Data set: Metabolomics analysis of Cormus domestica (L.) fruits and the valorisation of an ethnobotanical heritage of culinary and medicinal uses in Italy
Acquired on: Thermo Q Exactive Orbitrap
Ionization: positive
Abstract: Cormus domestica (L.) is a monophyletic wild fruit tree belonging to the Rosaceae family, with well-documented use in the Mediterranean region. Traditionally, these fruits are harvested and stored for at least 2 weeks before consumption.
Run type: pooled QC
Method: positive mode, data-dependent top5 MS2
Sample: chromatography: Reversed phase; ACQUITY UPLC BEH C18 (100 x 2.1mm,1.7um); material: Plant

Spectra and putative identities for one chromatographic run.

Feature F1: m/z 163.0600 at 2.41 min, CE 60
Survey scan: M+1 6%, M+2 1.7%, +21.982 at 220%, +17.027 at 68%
- 69.034=7578 (C4H5O+ (loss of C2H6O4))
- 71.013=10000 (C3H3O2+ (loss of C3H8O3))
- 73.028=2183 (C3H5O2+ (loss of C3H6O3))
- 83.013=2737 (C4H3O2+ (loss of C2H8O3))
- 84.960=1984
- 85.028=5142 (C4H5O2+ (loss of C2H6O3))
- 89.023=5132 (C3H5O3+ (loss of C3H6O2))
- 99.044=3186 (C5H7O2+ (loss of CH2O2 + H2O))
- 117.055=5640 (C5H9O3+ (loss of CH2O2))
- 127.039=2462 (C6H7O3+ (loss of 2 H2O))
Best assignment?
The ion is C6H11O5+.

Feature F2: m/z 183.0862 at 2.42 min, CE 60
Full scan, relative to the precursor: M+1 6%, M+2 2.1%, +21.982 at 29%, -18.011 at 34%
- 57.034=1886 (C3H5O+)
- 61.029=1675 (C2H5O2+)
- 69.034=10000 (C4H5O+)
- 81.034=885 (C5H5O+)
- 83.049=3027 (C5H7O+)
- 85.028=2734 (C4H5O2+ (loss of C2H10O4))
- 87.044=961 (C4H7O2+ (loss of C2H8O4))
- 99.044=918 (C5H7O2+ (loss of CH8O4))
- 111.044=1575 (C6H7O2+ (loss of H8O4))
- 129.055=1677 (C6H9O3+ (loss of 3 H2O))
Best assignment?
Tentative: Mannitol (C6H14O6, [M+H]+), OCC(O)C(O)C(O)C(O)CO, or a close isomer. (Organic oxygen compounds > Organooxygen compounds)

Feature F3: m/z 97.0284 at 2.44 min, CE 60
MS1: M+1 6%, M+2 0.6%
- 53.002=222 (C3HO+ (loss of C2H4O))
- 69.034=4565 (C4H5O+ (loss of CO))
- 71.013=1038 (C3H3O2+ (loss of C2H2))
- 97.029=10000 (precursor)
Which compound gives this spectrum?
The ion is C5H5O2+.

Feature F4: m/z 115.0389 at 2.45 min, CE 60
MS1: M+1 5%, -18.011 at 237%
- 55.018=1858 (C3H3O+ (loss of C2H4O2))
- 64.927=2603
- 69.034=10000 (C4H5O+ (loss of CH2O2))
- 69.070=2417
- 71.013=1759 (C3H3O2+ (loss of C2H4O))
- 85.028=3330 (C4H5O2+ (loss of CH2O))
- 87.008=5791 (C3H3O3+ (loss of C2H4))
- 87.044=1965 (C4H7O2+ (loss of CO))
- 97.028=4287 (C5H5O2+ (loss of H2O))
- 115.039=4822 (precursor)
Which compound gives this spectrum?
The ion is C5H7O3+.

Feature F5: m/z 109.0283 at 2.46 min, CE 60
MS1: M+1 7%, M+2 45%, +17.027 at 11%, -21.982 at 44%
- 53.039=3838 (C4H5+ (loss of C2O2))
- 55.018=875 (C3H3O+ (loss of C3H2O))
- 67.054=1707
- 72.937=1090
- 79.054=537
- 81.034=10000 (C5H5O+ (loss of CO))
- 81.070=995
- 90.948=869
- 109.029=4875 (precursor)
Annotation?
The ion is C6H5O2+.
Candidates, with the chance of each: 5-Hydroxymethyl-2-furancarboxaldehyde, O=Cc1ccc(CO)o1 as [M+H-H2O]+, p=0.09; pyrylium-3-carbaldehyde, O=Cc1ccc[o+]c1 as [M]+, p=0.04; 1,4-benzoquinone, O=C1C=CC(=O)C=C1 as [M+H]+, p=0.04; 4-oxohexa-2,5-dienoic acid, C=CC(=O)C=CC(=O)O as [M+H-H2O]+, p=0.04; none of these, p=0.79

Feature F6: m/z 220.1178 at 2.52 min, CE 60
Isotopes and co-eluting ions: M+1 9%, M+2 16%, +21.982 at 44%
- 67.054=1488 (C5H7+)
- 70.029=2026 (C3H4NO+)
- 72.044=1340 (C3H6NO+)
- 90.055=10000 (C3H8NO2+)
- 98.024=1312 (C4H4NO2+)
- 116.034=1658 (C4H6NO3+ (piece *C(=O)NCCC(=O)O))
- 124.076=1949 (C7H10NO+ (loss of C2H8O4))
- 184.097=1953 (C9H14NO3+ (loss of 2 H2O))
- 202.108=2998 (C9H16NO4+ (loss of H2O))
- 220.118=2146 (precursor)
Best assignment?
[M+H]+, C9H17NO5, CC(C)(CO)C(O)C(=O)NCCC(=O)O, pantothenic acid [level 2]. Belongs to Organic oxygen compounds > Organooxygen compounds.

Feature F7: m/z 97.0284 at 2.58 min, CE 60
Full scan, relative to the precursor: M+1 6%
- 53.002=216 (C3HO+ (loss of C2H4O))
- 69.034=4590 (C4H5O+ (loss of CO))
- 71.013=1002 (C3H3O2+ (loss of C2H2))
- 97.029=10000 (precursor)
Which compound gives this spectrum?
The ion is C5H5O2+.

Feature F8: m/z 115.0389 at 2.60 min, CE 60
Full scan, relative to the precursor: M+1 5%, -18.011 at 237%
- 55.018=1881 (C3H3O+ (loss of C2H4O2))
- 64.927=2693
- 69.034=10000 (C4H5O+ (loss of CH2O2))
- 69.070=2532
- 71.013=1658 (C3H3O2+ (loss of C2H4O))
- 85.028=2871 (C4H5O2+ (loss of CH2O))
- 87.008=6118 (C3H3O3+ (loss of C2H4))
- 87.044=2080 (C4H7O2+ (loss of CO))
- 97.029=4470 (C5H5O2+ (loss of H2O))
- 115.039=5024 (precursor)
What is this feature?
The ion is C5H7O3+.
